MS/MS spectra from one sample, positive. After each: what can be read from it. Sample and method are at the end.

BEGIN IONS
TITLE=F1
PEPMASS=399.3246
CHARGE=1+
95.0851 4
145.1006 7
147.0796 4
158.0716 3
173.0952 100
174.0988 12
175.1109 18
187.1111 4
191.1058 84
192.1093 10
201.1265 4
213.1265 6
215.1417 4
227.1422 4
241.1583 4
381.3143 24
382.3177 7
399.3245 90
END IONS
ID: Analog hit: Ergosterol peroxide | CC(C)C(C)C=CC(C)C1CCC2C1(C)CCC1C23C=CC2(CC(O)CCC12C)OO3 | [M+H-H2O]+ | delta -12.0000 | -C. 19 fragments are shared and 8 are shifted. Ion formula C27H43O2+. The link is tentative. Retention 15.0 min.
Annotated peaks: m/z 399.3245 precursor | m/z 381.3143 C27H41O+ | m/z 241.1583 C17H21O+ | m/z 227.1422 C16H19O+ | m/z 215.1417 C15H19O+ | m/z 213.1265 C15H17O+ | m/z 201.1265 C14H17O+ | m/z 191.1058 C12H15O2+ | m/z 187.1111 C13H15O+ | m/z 175.1109 C12H15O+ | m/z 173.0952 C12H13O+ | m/z 147.0796 C10H11O+ | m/z 145.1006 C11H13+ | m/z 95.0851 C7H11+

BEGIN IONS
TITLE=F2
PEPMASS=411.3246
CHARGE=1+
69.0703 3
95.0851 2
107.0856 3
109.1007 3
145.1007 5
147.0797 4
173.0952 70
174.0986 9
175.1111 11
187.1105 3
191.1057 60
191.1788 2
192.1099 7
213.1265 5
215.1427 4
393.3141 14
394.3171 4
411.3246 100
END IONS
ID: Ion formula C28H43O2+; adduct and structure open. Class: Steroids and steroid derivatives. Retention 15.0 min.
Annotated peaks: m/z 411.3246 precursor | m/z 393.3141 C28H41O+ | m/z 215.1427 C15H19O+ | m/z 213.1265 C15H17O+ | m/z 191.1057 C12H15O2+ | m/z 175.1111 C12H15O+ | m/z 173.0952 C12H13O+ | m/z 147.0797 C10H11O+ | m/z 145.1007 C11H13+ | m/z 109.1007 C8H13+

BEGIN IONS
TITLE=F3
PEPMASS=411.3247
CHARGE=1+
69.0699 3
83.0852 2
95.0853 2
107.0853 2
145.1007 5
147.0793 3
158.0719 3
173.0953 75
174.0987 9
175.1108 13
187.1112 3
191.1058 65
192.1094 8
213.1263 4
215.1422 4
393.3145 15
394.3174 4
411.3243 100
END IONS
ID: Ion formula C28H43O2+; adduct and structure open. Class: Steroids and steroid derivatives. Retention 15.1 min.
Annotated peaks: m/z 411.3243 precursor | m/z 393.3145 C28H41O+ | m/z 215.1422 C15H19O+ | m/z 213.1263 C15H17O+ | m/z 191.1058 C12H15O2+ | m/z 175.1108 C12H15O+ | m/z 173.0953 C12H13O+ | m/z 147.0793 C10H11O+ | m/z 145.1007 C11H13+

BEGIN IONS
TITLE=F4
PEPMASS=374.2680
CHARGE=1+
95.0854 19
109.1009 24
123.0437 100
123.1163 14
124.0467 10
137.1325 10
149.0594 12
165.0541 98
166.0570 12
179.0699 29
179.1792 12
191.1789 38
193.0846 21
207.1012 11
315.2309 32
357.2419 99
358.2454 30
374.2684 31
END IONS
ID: Ion formula C23H36NO3+; adduct and structure open. Retention 15.2 min.
Annotated peaks: m/z 374.2684 precursor | m/z 357.2419 C23H33O3+ | m/z 315.2309 C21H31O2+ | m/z 207.1012 C12H15O3+ | m/z 193.0846 C11H13O3+ | m/z 179.1792 C13H23+ | m/z 179.0699 C10H11O3+ | m/z 165.0541 C9H9O3+ | m/z 149.0594 C9H9O2+ | m/z 137.1325 C10H17+ | m/z 123.1163 C9H15+ | m/z 123.0437 C7H7O2+ | m/z 109.1009 C8H13+ | m/z 95.0854 C7H11+

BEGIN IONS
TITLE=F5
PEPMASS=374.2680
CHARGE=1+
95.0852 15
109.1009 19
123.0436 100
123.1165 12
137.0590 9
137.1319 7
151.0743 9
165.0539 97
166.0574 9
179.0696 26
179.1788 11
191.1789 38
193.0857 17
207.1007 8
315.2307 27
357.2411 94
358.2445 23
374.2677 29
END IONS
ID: Ion formula C23H36NO3+; adduct and structure open. Retention 15.3 min.
Annotated peaks: m/z 374.2677 precursor | m/z 357.2411 C23H33O3+ | m/z 315.2307 C21H31O2+ | m/z 207.1007 C12H15O3+ | m/z 193.0857 C11H13O3+ | m/z 179.1788 C13H23+ | m/z 179.0696 C10H11O3+ | m/z 165.0539 C9H9O3+ | m/z 151.0743 C9H11O2+ | m/z 137.1319 C10H17+ | m/z 137.0590 C8H9O2+ | m/z 123.1165 C9H15+ | m/z 123.0436 C7H7O2+ | m/z 109.1009 C8H13+ | m/z 95.0852 C7H11+

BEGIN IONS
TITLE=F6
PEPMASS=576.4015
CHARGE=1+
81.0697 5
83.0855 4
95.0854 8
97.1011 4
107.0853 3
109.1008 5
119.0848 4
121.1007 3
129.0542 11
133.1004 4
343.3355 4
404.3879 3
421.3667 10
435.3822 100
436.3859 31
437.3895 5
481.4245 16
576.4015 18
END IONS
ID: Ion formula C30H59NO7P+; adduct and structure open. Retention 15.3 min.
Annotated peaks: m/z 576.4015 precursor | m/z 481.4245 C30H57O4+ | m/z 435.3822 C28H51O3+ | m/z 421.3667 C27H49O3+ | m/z 343.3355 C25H43+ | m/z 129.0542 C6H9O3+ | m/z 119.0848 C9H11+ | m/z 109.1008 C8H13+ | m/z 95.0854 C7H11+ | m/z 81.0697 C6H9+

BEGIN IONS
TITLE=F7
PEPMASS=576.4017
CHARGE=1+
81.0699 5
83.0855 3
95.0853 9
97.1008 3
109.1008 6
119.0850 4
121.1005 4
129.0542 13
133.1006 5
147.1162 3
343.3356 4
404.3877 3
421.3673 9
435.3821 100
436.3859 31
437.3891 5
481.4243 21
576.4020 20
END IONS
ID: Ion formula C30H59NO7P+; adduct and structure open. Retention 15.3 min.
Annotated peaks: m/z 576.4020 precursor | m/z 481.4243 C30H57O4+ | m/z 435.3821 C28H51O3+ | m/z 421.3673 C27H49O3+ | m/z 133.1006 C10H13+ | m/z 129.0542 C6H9O3+ | m/z 119.0850 C9H11+ | m/z 109.1008 C8H13+ | m/z 95.0853 C7H11+ | m/z 81.0699 C6H9+

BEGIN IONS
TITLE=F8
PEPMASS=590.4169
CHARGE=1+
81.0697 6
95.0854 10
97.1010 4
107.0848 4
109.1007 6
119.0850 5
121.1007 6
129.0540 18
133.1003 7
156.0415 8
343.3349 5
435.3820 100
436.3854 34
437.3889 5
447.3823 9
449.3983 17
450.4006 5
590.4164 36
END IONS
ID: Ion formula C31H61NO7P+; adduct and structure open. Class: Glycerophospholipids. Retention 15.4 min.
Annotated peaks: m/z 590.4164 precursor | m/z 449.3983 C29H53O3+ | m/z 447.3823 C29H51O3+ | m/z 435.3820 C28H51O3+ | m/z 343.3349 C25H43+ | m/z 156.0415 C3H11NO4P+ | m/z 133.1003 C10H13+ | m/z 129.0540 C6H9O3+ | m/z 121.1007 C9H13+ | m/z 119.0850 C9H11+ | m/z 109.1007 C8H13+ | m/z 107.0848 C8H11+ | m/z 95.0854 C7H11+ | m/z 81.0697 C6H9+

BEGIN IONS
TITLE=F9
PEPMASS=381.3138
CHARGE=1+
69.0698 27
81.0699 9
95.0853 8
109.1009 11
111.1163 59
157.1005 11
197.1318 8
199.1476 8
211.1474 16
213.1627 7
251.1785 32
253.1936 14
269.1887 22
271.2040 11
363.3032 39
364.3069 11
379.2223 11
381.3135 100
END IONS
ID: Ion formula C27H41O+; adduct and structure open. Class: Steroids and steroid derivatives. Retention 15.4 min.
Annotated peaks: m/z 381.3135 precursor | m/z 363.3032 C27H39+ | m/z 271.2040 C19H27O+ | m/z 269.1887 C19H25O+ | m/z 253.1936 C19H25+ | m/z 251.1785 C19H23+ | m/z 213.1627 C16H21+ | m/z 211.1474 C16H19+ | m/z 199.1476 C15H19+ | m/z 197.1318 C15H17+ | m/z 157.1005 C12H13+ | m/z 111.1163 C8H15+ | m/z 109.1009 C8H13+ | m/z 95.0853 C7H11+ | m/z 81.0699 C6H9+ | m/z 69.0698 C5H9+

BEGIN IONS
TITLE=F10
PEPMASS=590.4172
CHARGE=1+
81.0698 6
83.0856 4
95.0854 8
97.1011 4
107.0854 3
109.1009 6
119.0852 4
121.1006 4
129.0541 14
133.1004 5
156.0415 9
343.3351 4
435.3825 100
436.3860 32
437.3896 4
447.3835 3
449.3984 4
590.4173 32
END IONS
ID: Ion formula C31H61NO7P+; adduct and structure open. Class: Glycerophospholipids. Retention 15.4 min.
Annotated peaks: m/z 590.4173 precursor | m/z 449.3984 C29H53O3+ | m/z 435.3825 C28H51O3+ | m/z 343.3351 C25H43+ | m/z 156.0415 C3H11NO4P+ | m/z 133.1004 C10H13+ | m/z 129.0541 C6H9O3+ | m/z 121.1006 C9H13+ | m/z 109.1009 C8H13+ | m/z 95.0854 C7H11+ | m/z 81.0698 C6H9+

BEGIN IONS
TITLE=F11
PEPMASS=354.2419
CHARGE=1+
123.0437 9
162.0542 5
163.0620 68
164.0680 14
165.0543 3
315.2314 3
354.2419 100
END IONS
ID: Ion C23H32NO2+, likely [M+H]+ of C23H31NO2; structure open. Class: Benzoxazoles. Retention 15.4 min.
Structure candidates for C23H31NO2 [M+H]+, most likely first: CC1=CCCC2C1(C)CCC(C)C2(C)Cc1cc(O)cc2nc(C)oc12 18% | CC1CCC2C(C)(C)CCCC23Oc2c(ccc4c2CNC4=O)CC13C 4% | something else 78%
Annotated peaks: m/z 354.2419 precursor | m/z 315.2314 C21H31O2+ | m/z 163.0620 C9H9NO2+• | m/z 162.0542 C9H8NO2+ | m/z 123.0437 C7H7O2+

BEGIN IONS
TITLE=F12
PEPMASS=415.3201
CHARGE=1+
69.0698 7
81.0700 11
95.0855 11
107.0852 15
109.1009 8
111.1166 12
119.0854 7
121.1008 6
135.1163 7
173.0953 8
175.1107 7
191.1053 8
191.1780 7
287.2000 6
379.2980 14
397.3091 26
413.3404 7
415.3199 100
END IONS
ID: Ion C27H43O3+, likely [M+H]+ of C27H42O3; structure open. Class: Steroids and steroid derivatives. Retention 15.5 min.
Structure candidates for C27H42O3 [M+H]+, most likely first: CC(C)=CCCC(C)C1CCC2C1(C)CCC1C23C=CC2(CC(O)CCC12C)OO3 41% | CC1=C(C=CC2=CCCC3(C)C2CCC3C(C)CCCC(C)(C)O)CC(O)CC1=O 11% | CC(CCCC(C)(C)O)C1CCC2C(=Cc3occ4c3CC(O)CC4)CCCC21C 5% | CC(CCCC(C)(C)O)C1CCC2C3C(=O)C=C4CC(O)C=CC4(C)C3CCC12C 5% | something else 38%
Annotated peaks: m/z 415.3199 precursor | m/z 397.3091 C27H41O2+ | m/z 379.2980 C27H39O+ | m/z 287.2000 C19H27O2+ | m/z 191.1053 C12H15O2+ | m/z 175.1107 C12H15O+ | m/z 173.0953 C12H13O+ | m/z 135.1163 C10H15+ | m/z 121.1008 C9H13+ | m/z 119.0854 C9H11+ | m/z 111.1166 C8H15+ | m/z 109.1009 C8H13+ | m/z 107.0852 C8H11+ | m/z 95.0855 C7H11+ | m/z 81.0700 C6H9+ | m/z 69.0698 C5H9+

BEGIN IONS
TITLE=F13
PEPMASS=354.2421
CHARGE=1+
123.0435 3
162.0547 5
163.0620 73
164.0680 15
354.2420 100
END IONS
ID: Ion C23H32NO2+, likely [M+H]+ of C23H31NO2; structure open. Retention 15.5 min.
Structure candidates for C23H31NO2 [M+H]+, most likely first: CC1=CCCC2C1(C)CCC(C)C2(C)Cc1cc(O)cc2nc(C)oc12 18% | CC1CCC2C(C)(C)CCCC23Oc2c(ccc4c2CNC4=O)CC13C 4% | something else 78%
Annotated peaks: m/z 354.2420 precursor | m/z 163.0620 C9H9NO2+• | m/z 162.0547 C9H8NO2+

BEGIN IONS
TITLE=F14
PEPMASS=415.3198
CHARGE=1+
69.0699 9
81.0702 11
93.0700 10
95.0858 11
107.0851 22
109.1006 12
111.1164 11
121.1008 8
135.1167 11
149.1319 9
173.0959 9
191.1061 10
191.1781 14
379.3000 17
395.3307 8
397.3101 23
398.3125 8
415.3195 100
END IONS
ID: Ion formula C27H43O3+; adduct and structure open. Retention 15.5 min.
Annotated peaks: m/z 415.3195 precursor | m/z 397.3101 C27H41O2+ | m/z 379.3000 C27H39O+ | m/z 191.1061 C12H15O2+ | m/z 173.0959 C12H13O+ | m/z 149.1319 C11H17+ | m/z 135.1167 C10H15+ | m/z 121.1008 C9H13+ | m/z 111.1164 C8H15+ | m/z 109.1006 C8H13+ | m/z 107.0851 C8H11+ | m/z 95.0858 C7H11+ | m/z 93.0700 C7H9+ | m/z 81.0702 C6H9+ | m/z 69.0699 C5H9+

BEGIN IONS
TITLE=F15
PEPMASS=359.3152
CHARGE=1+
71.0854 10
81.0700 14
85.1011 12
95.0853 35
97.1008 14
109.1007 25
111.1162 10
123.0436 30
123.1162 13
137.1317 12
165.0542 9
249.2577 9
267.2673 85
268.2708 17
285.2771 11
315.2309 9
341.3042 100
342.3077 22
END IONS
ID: Level 3: C21H42O4 | [M+H]+ | MG 18:0 or isomer. The spectrum gives chain length, not branching or attachment site. Retention 15.5 min.
Annotated peaks: m/z 341.3042 C21H41O3+ | m/z 285.2771 C18H37O2+ | m/z 267.2673 C18H35O+ | m/z 249.2577 C18H33+ | m/z 137.1317 C10H17+ | m/z 123.1162 C9H15+ | m/z 111.1162 C8H15+ | m/z 109.1007 C8H13+ | m/z 97.1008 C7H13+ | m/z 95.0853 C7H11+ | m/z 85.1011 C6H13+ | m/z 81.0700 C6H9+ | m/z 71.0854 C5H11+

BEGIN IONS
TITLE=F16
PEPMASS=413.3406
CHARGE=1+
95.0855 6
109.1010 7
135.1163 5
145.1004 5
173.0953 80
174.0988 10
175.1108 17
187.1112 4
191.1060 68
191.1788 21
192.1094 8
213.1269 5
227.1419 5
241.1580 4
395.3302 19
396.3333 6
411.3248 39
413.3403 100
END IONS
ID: Ion C28H45O2+, likely [M+H]+ of C28H44O2; structure open. Class: Steroids and steroid derivatives. Retention 15.6 min.
Structure candidates for C28H44O2 [M+H]+, most likely first: CC(C)C(C)CCC(C)C1CCC2C3=C(CCC21C)C1(C)CCC(O)CC1=CC3=O (in silico) 20% | something else 80%
Annotated peaks: m/z 413.3403 precursor | m/z 395.3302 C28H43O+ | m/z 241.1580 C17H21O+ | m/z 227.1419 C16H19O+ | m/z 213.1269 C15H17O+ | m/z 191.1060 C12H15O2+ | m/z 187.1112 C13H15O+ | m/z 175.1108 C12H15O+ | m/z 173.0953 C12H13O+ | m/z 145.1004 C11H13+ | m/z 135.1163 C10H15+ | m/z 109.1010 C8H13+ | m/z 95.0855 C7H11+

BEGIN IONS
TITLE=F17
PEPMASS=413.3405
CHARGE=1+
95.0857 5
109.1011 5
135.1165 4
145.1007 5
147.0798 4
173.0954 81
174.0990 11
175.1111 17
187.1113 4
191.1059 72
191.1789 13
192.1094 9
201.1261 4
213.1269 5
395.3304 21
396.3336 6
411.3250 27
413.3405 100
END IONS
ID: Ion C28H45O2+, likely [M+H]+ of C28H44O2; structure open. Retention 15.6 min.
Structure candidates for C28H44O2 [M+H]+, most likely first: CC(C)C(C)CCC(C)C1CCC2C3=C(CCC21C)C1(C)CCC(O)CC1=CC3=O (in silico) 20% | something else 80%
Annotated peaks: m/z 413.3405 precursor | m/z 395.3304 C28H43O+ | m/z 213.1269 C15H17O+ | m/z 201.1261 C14H17O+ | m/z 191.1059 C12H15O2+ | m/z 187.1113 C13H15O+ | m/z 175.1111 C12H15O+ | m/z 173.0954 C12H13O+ | m/z 147.0798 C10H11O+ | m/z 145.1007 C11H13+ | m/z 135.1165 C10H15+ | m/z 109.1011 C8H13+ | m/z 95.0857 C7H11+

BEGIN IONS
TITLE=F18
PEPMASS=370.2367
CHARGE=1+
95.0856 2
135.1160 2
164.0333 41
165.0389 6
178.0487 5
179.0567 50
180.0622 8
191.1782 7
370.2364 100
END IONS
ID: Ion C23H32NO3+, likely [M+H]+ of C23H31NO3; structure open. Class: Benzoxazoles. Retention 15.7 min.
Annotated peaks: m/z 370.2364 precursor | m/z 179.0567 C9H9NO3+• | m/z 178.0487 C9H8NO3+ | m/z 164.0333 C8H6NO3+

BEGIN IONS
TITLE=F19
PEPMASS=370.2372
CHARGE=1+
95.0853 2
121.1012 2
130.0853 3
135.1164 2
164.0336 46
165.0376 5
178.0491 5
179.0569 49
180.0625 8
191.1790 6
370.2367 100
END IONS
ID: Ion C23H32NO3+, likely [M+H]+ of C23H31NO3; structure open. Class: Benzoxazoles. Retention 15.7 min.
Annotated peaks: m/z 370.2367 precursor | m/z 179.0569 C9H9NO3+• | m/z 178.0491 C9H8NO3+ | m/z 164.0336 C8H6NO3+ | m/z 130.0853 C6H12NO2+

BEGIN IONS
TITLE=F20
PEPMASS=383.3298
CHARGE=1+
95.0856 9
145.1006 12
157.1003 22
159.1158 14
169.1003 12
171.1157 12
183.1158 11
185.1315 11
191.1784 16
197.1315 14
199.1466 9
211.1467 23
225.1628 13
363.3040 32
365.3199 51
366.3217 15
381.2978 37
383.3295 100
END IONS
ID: Ion formula C27H43O+; adduct and structure open. Class: Steroids and steroid derivatives. Retention 15.7 min.
Structure candidates, most likely first: CC(C)CCCC(C)C1CCC2C3=CC=C4CC(O)CCC4(C)C3=CCC21C as [M+H]+ 21% | Cholesta-5,7-diene-1,3-diol, CC(C)CCCC(C)C1CCC2C3=CC=C4CC(O)CC(O)C4(C)C3CCC21C as [M+H-H2O]+ 6% | cholesta-5,7-dien-3beta,4beta-diol, CC(C)CCCC(C)C1CCC2C3=CC=C4C(O)C(O)CCC4(C)C3CCC21C as [M+H-H2O]+ 3% | something else 70%
Annotated peaks: m/z 383.3295 precursor | m/z 365.3199 C27H41+ | m/z 225.1628 C17H21+ | m/z 211.1467 C16H19+ | m/z 199.1466 C15H19+ | m/z 197.1315 C15H17+ | m/z 185.1315 C14H17+ | m/z 183.1158 C14H15+ | m/z 171.1157 C13H15+ | m/z 169.1003 C13H13+ | m/z 159.1158 C12H15+ | m/z 157.1003 C12H13+ | m/z 145.1006 C11H13+ | m/z 95.0856 C7H11+

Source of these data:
Sample origin: Smenospongia (sponge)
Study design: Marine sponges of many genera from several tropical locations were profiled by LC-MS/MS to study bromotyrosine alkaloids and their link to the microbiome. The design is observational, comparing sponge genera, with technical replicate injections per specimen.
Extract: dichloromethane-methanol (1:1)
Method: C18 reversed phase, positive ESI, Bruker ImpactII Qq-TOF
Setting: Florida Keys
Material: frozen sponge tissue
Title: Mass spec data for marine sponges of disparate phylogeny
